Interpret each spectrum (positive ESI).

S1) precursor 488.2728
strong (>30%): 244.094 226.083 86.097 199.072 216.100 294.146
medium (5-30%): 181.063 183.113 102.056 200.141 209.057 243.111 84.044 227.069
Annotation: Fragments: 244.094 C9H14N3O5+, 226.083 C9H12N3O4+. C21H38N5O8+; most likely C21H37N5O8 as [M+H]+. No structure assigned. Confidence 0.97. Eluted at 202 s.

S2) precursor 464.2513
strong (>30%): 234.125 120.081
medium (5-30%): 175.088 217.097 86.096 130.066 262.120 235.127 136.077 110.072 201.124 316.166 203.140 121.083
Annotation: Main product ions: 234.125 C12H16N3O2+, 217.097 C12H13N2O2+, 175.088 C10H11N2O+. C22H34N5O6+; most likely C22H33N5O6 as [M+H]+. No structure assigned. Likely class: Polypeptides. Confidence 0.94. Eluted at 209 s.
Candidates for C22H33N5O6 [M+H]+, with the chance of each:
CC(C)CC(NC(=O)C(Cc1ccccc1)NC(=O)C(N)CC(N)=O)C(=O)NC(C)C(=O)O (in silico): 0.11
CCC(C)C(NC(=O)C(Cc1ccccc1)NC(=O)C(N)CC(N)=O)C(=O)NC(C)C(=O)O (in silico): 0.04
something else: 0.85

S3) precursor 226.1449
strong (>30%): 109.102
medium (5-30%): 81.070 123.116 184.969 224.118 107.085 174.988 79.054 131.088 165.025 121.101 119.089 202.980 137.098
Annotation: Fragments: 123.116 C9H15+, 109.102 C8H13+, 81.070 C6H9+. Ion formula C12H20NO3+; adduct and structure open. Confidence 0.99. Eluted at 210 s.

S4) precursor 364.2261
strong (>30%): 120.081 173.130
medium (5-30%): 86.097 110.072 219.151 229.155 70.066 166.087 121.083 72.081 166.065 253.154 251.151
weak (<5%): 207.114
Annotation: Fragment formulas: 229.155 C11H21N2O3+, 219.151 C13H19N2O+, 173.130 C8H17N2O2+, 110.072 C5H8N3+, 86.097 C5H12N+, 70.066 C4H8N+. C19H30N3O4+; most likely C19H29N3O4 as [M+H]+. No structure assigned. Confidence 0.95. Eluted at 212 s.
Candidates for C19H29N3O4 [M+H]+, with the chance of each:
Phe-Val-Val, CC(C)C(NC(=O)C(NC(=O)C(N)Cc1ccccc1)C(C)C)C(=O)O: 0.14
Val-Phe-Val, CC(C)C(N)C(=O)NC(Cc1ccccc1)C(=O)NC(C(=O)O)C(C)C: 0.05
something else: 0.81

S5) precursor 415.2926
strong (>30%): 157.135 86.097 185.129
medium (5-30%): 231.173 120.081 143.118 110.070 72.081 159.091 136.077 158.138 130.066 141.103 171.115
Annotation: Assigned ions: 231.173 C11H23N2O3+, 185.129 C9H17N2O2+, 157.135 C8H17N2O+, 143.118 C7H15N2O+, 86.097 C5H12N+, 72.081 C4H10N+. C20H39N4O5+; most likely C20H38N4O5 as [M+H]+. No structure assigned. Likely class: Polypeptides. Confidence 0.96. Eluted at 222 s.

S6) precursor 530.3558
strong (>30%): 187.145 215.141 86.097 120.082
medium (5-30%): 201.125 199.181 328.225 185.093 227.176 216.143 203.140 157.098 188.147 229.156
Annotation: Peaks explained: 328.225 C16H30N3O4+, 215.141 C10H19N2O3+, 201.125 C9H17N2O3+, 199.181 C11H23N2O+, 187.145 C9H19N2O2+, 86.097 C5H12N+. C25H48N5O7+; most likely C25H47N5O7 as [M+H]+. No structure assigned. Likely class: Carboxylic acids and derivatives. Confidence 0.94. Eluted at 225 s.

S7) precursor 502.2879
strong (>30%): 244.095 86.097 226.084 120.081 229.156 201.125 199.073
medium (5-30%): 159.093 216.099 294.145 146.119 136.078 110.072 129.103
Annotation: Assigned ions: 244.095 C9H14N3O5+, 86.097 C5H12N+. C22H40N5O8+; most likely C22H39N5O8 as [M+H]+. No structure assigned. Confidence 0.95. Eluted at 230 s.

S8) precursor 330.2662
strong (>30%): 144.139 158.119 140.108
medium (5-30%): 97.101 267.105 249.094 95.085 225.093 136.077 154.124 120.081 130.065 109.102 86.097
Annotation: Assigned ions: 158.119 C8H16NO2+, 144.139 C8H18NO+. Ion formula C18H36NO4+; adduct and structure open. Confidence 0.98. Eluted at 241 s.

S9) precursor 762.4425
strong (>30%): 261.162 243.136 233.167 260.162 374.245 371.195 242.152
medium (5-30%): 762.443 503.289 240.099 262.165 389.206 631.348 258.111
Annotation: Peaks explained: 261.162 C15H21N2O2+, 242.152 C11H20N3O3+, 233.167 C14H21N2O+. C37H60N7O10+; most likely C37H59N7O10 as [M+H]+. No structure assigned. Confidence 0.97. Eluted at 253 s.

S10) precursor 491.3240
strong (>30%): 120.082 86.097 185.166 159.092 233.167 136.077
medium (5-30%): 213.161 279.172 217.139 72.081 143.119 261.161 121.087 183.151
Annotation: Fragments: 233.167 C14H21N2O+, 185.166 C10H21N2O+, 159.092 C10H11N2+, 86.097 C5H12N+. C26H43N4O5+; most likely C26H42N4O5 as [M+H]+. No structure assigned. Likely class: Polypeptides. Confidence 0.94. Eluted at 256 s.

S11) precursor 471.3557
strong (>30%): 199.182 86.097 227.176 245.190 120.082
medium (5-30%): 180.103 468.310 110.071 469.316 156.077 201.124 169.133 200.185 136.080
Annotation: Main product ions: 199.182 C11H23N2O+, 86.097 C5H12N+. C24H47N4O5+; most likely C24H46N4O5 as [M+H]+. No structure assigned. Confidence 0.93. Eluted at 258 s.

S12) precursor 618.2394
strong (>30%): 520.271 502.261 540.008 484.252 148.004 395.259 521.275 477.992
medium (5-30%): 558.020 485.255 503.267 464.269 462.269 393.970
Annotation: C26H45NNaO10S2+; most likely C26H45NO10S2 as [M+Na]+. No structure assigned. Likely class: Steroids and steroid derivatives. Confidence 0.96. Eluted at 276 s.
Candidates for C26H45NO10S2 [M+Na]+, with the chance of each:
3-Sulfocholyltaurine, CC(CCC(=O)NCCS(=O)(=O)O)C1CCC2C3C(O)CC4CC(OS(=O)(=O)O)CCC4(C)C3CC(O)C12C: 0.08
CC(CCC(=O)NCCS(=O)(=O)O)C1CCC2C3C(OS(=O)(=O)O)CC4CC(O)CCC4(C)C3CC(O)C12C: 0.03
something else: 0.89

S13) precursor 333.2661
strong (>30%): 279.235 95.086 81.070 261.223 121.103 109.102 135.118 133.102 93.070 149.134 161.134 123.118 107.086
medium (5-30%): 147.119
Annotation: Peaks explained: 279.235 C18H31O2+, 261.223 C18H29O+, 95.086 C7H11+, 81.070 C6H9+. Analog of 8-hydroxy-8-(3-octyloxiran-2-yl)octanoic acid (CCCCCCCCC1OC1C(O)CCCCCCC(=O)O); mass difference +18.0106, +H2O. Ion formula C18H37O5+. Suggests water added: a hydrated form, or a less dehydrated ion of the same compound. Treat the relationship as a lead only. Eluted at 292 s.

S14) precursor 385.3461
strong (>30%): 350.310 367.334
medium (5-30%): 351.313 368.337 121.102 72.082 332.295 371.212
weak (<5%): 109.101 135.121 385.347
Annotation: C22H45N2O3+; most likely C22H44N2O3 as [M+H]+. No structure assigned. Confidence 0.95. Eluted at 325 s.

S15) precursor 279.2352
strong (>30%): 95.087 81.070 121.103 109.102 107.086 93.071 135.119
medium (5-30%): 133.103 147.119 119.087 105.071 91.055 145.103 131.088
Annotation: Fragments: 121.103 C9H13+, 109.102 C8H13+, 95.087 C7H11+, 81.070 C6H9+. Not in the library, but it fragments like FA 20:3 offset by -28.0313 = -C2H4. Likely C18H30O2, observed as [M+H]+. Likely change: C2H4 fewer (chain two carbons shorter). The formula is firmer than the structure. Eluted at 349 s.

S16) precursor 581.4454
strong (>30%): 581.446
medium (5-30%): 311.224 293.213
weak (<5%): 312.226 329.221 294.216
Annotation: C32H62NaO7+; most likely C32H62O7 as [M+Na]+. No structure assigned. Confidence 0.94. Eluted at 412 s.

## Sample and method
Sample origin: Mus musculus
Acquired on: maXis
Preparation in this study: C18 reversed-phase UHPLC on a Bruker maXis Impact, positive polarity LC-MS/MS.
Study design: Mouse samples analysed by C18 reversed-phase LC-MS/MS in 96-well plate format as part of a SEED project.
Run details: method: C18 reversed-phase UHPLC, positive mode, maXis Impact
Data set: SEED - select analysis files
